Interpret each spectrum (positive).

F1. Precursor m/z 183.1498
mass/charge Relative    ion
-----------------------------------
71.017      73
71.909      48
75.028      49
81.010      48
86.906      48
95.969      42
134.007     48
138.128     1000        C9H16N+
155.155     917         C9H19N2+
167.966     46
183.149     81          C10H19N2O+ precursor
Interpretation: Likely formula C10H18N2O ([M+H]+, ion C10H19N2O+). Elutes at 6.1 min.

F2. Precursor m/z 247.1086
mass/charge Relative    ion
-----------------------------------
130.066     90          C9H8N+ indolylmethyl (quinolinium)
159.092     91          C10H11N2+ tryptophan immonium
187.087     102         C11H11N2O+
188.071     214         C11H10NO2+ (*C(Cc1c[nH]c2ccccc12)C(=O)O)
201.103     1000        C12H13N2O+
205.098     303         C11H13N2O2+
Interpretation: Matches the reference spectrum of N-Acetyltryptophan. Formula C13H14N2O3, ion [M+H]+, structure CC(=O)NC(Cc1c[nH]c2ccccc12)C(=O)O. Elutes at 7.1 min.

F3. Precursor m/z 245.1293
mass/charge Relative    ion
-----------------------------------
120.081     115         C8H10N+
121.085     127
130.066     102         C9H8N+
159.092     87          C10H11N2+
187.087     77          C11H11N2O+
188.071     196         C11H10NO2+
201.103     1000        C12H13N2O+
205.098     284         C11H13N2O2+
206.034     81
218.138     113
224.045     42
Interpretation: Ion formula C14H17N2O2+; adduct and structure open. Elutes at 7.7 min.

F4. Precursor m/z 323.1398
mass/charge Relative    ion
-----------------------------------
125.917     57
130.066     71          C9H8N+
132.081     564         C9H10N+
178.087     510         C10H12NO2+
179.090     68
200.095     45
220.113     237         C16H14N+
250.010     63
257.293     59
259.123     69          C18H15N2+
272.015     49
277.134     1000        C18H17N2O+
278.138     110
284.066     142
Interpretation: Likely formula C19H18N2O3 ([M+H]+, ion C19H19N2O3+). Elutes at 9.6 min.

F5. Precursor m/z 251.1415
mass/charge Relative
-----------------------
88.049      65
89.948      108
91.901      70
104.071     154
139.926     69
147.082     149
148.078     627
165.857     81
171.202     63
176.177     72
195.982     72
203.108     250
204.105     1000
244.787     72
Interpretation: Unassigned. Elutes at 10.8 min.

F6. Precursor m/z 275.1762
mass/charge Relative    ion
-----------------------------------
128.108     299         C7H14NO+
129.071     81          C10H9+
144.081     108         C10H10N+
146.097     1000        C10H12N+
176.071     66          C10H10NO2+
190.087     197         C11H12NO2+
214.160     87          C15H20N+
229.171     251         C15H21N2+
231.186     245         C15H23N2+
Interpretation: Best ion formula, uncertain: C16H23N2O2+. This ion alone may not settle the call. Elutes at 14.2 min.

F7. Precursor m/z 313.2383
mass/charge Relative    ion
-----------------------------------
173.133     50
209.154     79          C13H21O2+
241.196     96          C18H25+
259.207     121         C18H27O+
277.217     1000        C18H29O2+
284.067     70
Interpretation: Likely formula C18H32O4 ([M+H]+, ion C18H33O4+). Elutes at 17.6 min.

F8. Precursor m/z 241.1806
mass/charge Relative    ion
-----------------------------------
107.086     75          C8H11+
121.102     57          C9H13+
125.060     222         C7H9O2+
135.081     59
149.097     85
153.091     94          C9H13O2+
161.133     74          C12H17+
163.149     484         C12H19+
167.107     201         C10H15O2+
177.164     94          C13H21+
181.123     62          C11H17O2+
187.149     161         C14H19+
195.175     328         C13H23O+
205.159     1000        C14H21O+
Interpretation: Ion formula C14H25O3+; adduct and structure open. Elutes at 21.8 min.

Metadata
Species named by the depositors: Actinobacteria
Title: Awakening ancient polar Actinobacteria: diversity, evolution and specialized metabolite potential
